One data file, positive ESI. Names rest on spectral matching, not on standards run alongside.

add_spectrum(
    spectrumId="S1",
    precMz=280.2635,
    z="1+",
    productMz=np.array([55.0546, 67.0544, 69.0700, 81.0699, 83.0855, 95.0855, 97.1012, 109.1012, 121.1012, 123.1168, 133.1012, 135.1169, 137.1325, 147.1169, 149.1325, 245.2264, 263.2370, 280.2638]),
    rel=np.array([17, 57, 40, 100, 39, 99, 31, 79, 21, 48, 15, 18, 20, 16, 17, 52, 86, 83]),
    ion=["C4H7+", "C5H7+", "C5H9+", "C6H9+", "C6H11+", "C7H11+", "C7H13+", "C8H13+", "", "C9H15+", "C10H13+", "C10H15+", "C10H17+", "C11H15+", "C11H17+", "C18H29+", "C18H31O+", "C18H34NO+ (precursor)"]
)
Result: The ion is C18H34NO+. Likely class: Fatty Acyls. tR 7.6 min.

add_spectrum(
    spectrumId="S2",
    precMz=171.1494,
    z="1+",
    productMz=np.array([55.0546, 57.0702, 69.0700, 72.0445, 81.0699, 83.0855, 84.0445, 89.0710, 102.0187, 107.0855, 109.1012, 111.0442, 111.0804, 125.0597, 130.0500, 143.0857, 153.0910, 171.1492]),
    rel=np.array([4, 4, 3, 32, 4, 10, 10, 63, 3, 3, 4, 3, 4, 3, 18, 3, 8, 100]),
    ion=["C4H7+", "C4H9+", "C5H9+", "C3H6NO+", "C6H9+", "C6H11+", "C4H6NO+", "C3H9N2O+", "", "C8H11+", "C8H13+", "", "C7H11O+", "", "", "", "", "C9H19N2O+ (precursor)"]
)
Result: Likely formula C9H18N2O ([M+H]+, ion C9H19N2O+). tR 7.9 min.
Structure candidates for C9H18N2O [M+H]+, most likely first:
3-Cyclohexyl-1,1-dimethylurea, CN(C)C(=O)NC1CCCCC1 14%
something else 86%

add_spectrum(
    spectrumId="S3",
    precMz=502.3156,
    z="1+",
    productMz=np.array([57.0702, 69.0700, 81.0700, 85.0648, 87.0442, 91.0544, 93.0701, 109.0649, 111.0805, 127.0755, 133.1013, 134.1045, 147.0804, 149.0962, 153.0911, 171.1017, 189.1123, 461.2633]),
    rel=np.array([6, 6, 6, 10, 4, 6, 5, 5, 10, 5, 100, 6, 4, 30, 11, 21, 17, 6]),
    ion=["", "", "", "C5H9O+", "", "C7H7+", "", "C7H9O+", "", "", "C10H13+", "", "C10H11O+", "C10H13O+", "C9H13O2+", "C9H15O3+", "C9H17O4+", ""]
)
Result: Level 3: C29H40O6 | [M+NH4]+ | CCCc1ccc(C2OC(C(O)CO)C3OC(c4ccc(CCC)cc4)OC(CCC)C3O2)cc1 or isomer. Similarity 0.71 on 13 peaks. tR 7.8 min.

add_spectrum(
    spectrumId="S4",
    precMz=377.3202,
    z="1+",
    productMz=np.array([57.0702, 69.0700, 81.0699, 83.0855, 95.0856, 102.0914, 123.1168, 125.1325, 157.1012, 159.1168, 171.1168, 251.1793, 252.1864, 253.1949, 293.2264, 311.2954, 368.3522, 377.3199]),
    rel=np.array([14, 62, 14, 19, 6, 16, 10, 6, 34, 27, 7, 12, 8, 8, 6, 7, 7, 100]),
    ion=["C4H9+", "C5H9+", "C6H9+", "C6H11+", "C7H11+", "", "C9H15+", "C9H17+", "C12H13+", "C12H15+", "C13H15+", "C19H23+", "C19H24+•", "C19H25+", "C22H29+", "", "", "C28H41+ (precursor)"]
)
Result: The ion is C28H41+. tR 7.8 min.
Structure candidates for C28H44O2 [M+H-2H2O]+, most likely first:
CC1=C(C=CC2=CCCC3(C)C2CCC3C(C)C=CC(C)C(C)C)CC(O)CC1O 6%
CC(C)C(C)C=CC(C)C1CCC2C3=C(CCC21C)C1(C)CCC(O)CC1(O)C=C3 (in silico) 5%
something else 89%

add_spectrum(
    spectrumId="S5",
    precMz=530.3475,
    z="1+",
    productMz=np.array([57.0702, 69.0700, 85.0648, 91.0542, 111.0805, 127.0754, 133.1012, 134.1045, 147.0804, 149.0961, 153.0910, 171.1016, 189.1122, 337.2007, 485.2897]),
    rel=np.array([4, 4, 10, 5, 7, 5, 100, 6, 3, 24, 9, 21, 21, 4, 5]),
    ion=["C4H9+", "", "C5H9O+", "C7H7+", "C7H11O+", "C7H11O2+", "C10H13+", "", "", "C10H13O+", "C9H13O2+", "C9H15O3+", "C9H17O4+", "C19H29O5+", "C29H41O6+"]
)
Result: The ion is C31H48NO6+. tR 7.6 min.

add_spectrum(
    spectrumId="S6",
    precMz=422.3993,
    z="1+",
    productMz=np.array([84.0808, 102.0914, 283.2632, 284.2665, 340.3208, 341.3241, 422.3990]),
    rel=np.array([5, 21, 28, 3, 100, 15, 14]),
    ion=["C5H10N+", "C5H12NO+", "C18H35O2+", "", "C21H42NO2+", "", "C27H52NO2+ (precursor)"]
)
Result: The ion is C27H52NO2+. tR 7.9 min.

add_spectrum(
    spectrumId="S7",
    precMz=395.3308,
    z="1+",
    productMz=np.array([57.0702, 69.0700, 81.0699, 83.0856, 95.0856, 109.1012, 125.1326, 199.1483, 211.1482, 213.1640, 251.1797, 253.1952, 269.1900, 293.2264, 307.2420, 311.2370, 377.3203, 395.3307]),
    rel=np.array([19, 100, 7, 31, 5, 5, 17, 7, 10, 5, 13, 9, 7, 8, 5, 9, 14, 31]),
    ion=["C4H9+", "C5H9+", "C6H9+", "C6H11+", "C7H11+", "C8H13+", "C9H17+", "C15H19+", "C16H19+", "C16H21+", "C19H23+", "C19H25+", "C19H25O+", "C22H29+", "C23H31+", "C22H31O+", "C28H41+", "C28H43O+ (precursor)"]
)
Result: The ion is C28H43O+. Likely class: Steroids and steroid derivatives. tR 7.8 min.

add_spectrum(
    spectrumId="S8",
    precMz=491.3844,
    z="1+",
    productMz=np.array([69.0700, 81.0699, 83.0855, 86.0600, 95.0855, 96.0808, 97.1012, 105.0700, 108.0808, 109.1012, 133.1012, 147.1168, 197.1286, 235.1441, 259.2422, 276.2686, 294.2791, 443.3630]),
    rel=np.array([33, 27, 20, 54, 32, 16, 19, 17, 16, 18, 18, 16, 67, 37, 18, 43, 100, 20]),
    ion=["C5H9+", "C6H9+", "C6H11+", "C4H8NO+", "C7H11+", "C6H10N+", "C7H13+", "C8H9+", "C7H10N+", "C8H13+", "C10H13+", "C11H15+", "C10H17N2O2+", "C13H19N2O2+", "C19H31+", "C19H34N+", "C19H36NO+", "C28H47N2O2+"]
)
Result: The ion is C29H51N2O4+. tR 7.6 min.

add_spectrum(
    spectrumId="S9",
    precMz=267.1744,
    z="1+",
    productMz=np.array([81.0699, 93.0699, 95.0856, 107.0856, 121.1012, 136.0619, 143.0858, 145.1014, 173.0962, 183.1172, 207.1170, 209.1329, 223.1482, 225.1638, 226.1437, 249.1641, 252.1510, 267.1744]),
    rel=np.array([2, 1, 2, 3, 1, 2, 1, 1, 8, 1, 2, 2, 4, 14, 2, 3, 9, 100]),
    ion=["C6H9+", "C7H9+", "C7H11+", "C8H11+", "", "", "C11H11+", "C11H13+", "C12H13O+", "C14H15+", "C16H15+", "C16H17+", "C17H19+", "C17H21+", "", "C19H21+", "C18H20O+•", "C19H23O+ (precursor)"]
)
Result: The ion is C19H23O+. tR 7.8 min.

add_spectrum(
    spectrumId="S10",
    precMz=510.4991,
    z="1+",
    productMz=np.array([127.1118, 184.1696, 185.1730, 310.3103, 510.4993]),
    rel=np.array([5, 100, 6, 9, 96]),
    ion=["C8H15O+", "C11H22NO+", "", "C20H40NO+", "C31H64N3O2+ (precursor)"]
)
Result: Likely formula C31H63N3O2 ([M+H]+, ion C31H64N3O2+). Likely class: Fatty Acyls. tR 7.7 min.
Structure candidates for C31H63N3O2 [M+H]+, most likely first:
CCCCCCCCCCCCCCCC(=O)NCCCCNCCCNC(=O)CCCCCCC (in silico) 20%
something else 80%

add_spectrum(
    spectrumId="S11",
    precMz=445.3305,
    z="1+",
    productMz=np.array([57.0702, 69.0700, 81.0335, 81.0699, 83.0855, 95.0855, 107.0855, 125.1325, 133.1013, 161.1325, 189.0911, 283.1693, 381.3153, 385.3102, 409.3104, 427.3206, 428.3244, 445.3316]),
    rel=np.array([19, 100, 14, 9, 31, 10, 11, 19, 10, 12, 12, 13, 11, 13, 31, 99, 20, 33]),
    ion=["C4H9+", "C5H9+", "C5H5O+", "C6H9+", "C6H11+", "C7H11+", "C8H11+", "C9H17+", "C10H13+", "C12H17+", "C12H13O2+", "", "C27H41O+", "C26H41O2+", "C28H41O2+", "C28H43O3+", "", "C28H45O4+ (precursor)"]
)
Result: The ion is C28H45O4+. tR 7.7 min.

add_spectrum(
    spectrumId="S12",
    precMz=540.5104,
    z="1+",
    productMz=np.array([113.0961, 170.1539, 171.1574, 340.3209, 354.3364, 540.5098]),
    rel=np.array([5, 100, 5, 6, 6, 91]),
    ion=["C7H13O+", "C10H20NO+", "", "C21H42NO2+", "C22H44NO2+", "C32H66N3O3+ (precursor)"]
)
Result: Ion formula probably C32H66N3O3+. tR 7.7 min.

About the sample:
Sample origin: Alternaria
Acquired on: Q Exactive
Preparation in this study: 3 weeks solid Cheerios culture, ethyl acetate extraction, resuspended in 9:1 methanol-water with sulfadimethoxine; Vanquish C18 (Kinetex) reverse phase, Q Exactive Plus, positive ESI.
Material: fungal culture extract
Extract: ethyl acetate
Time: 3 weeks
Method: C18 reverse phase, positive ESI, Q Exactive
Title: Chemical and Genetic Fungal Diversity
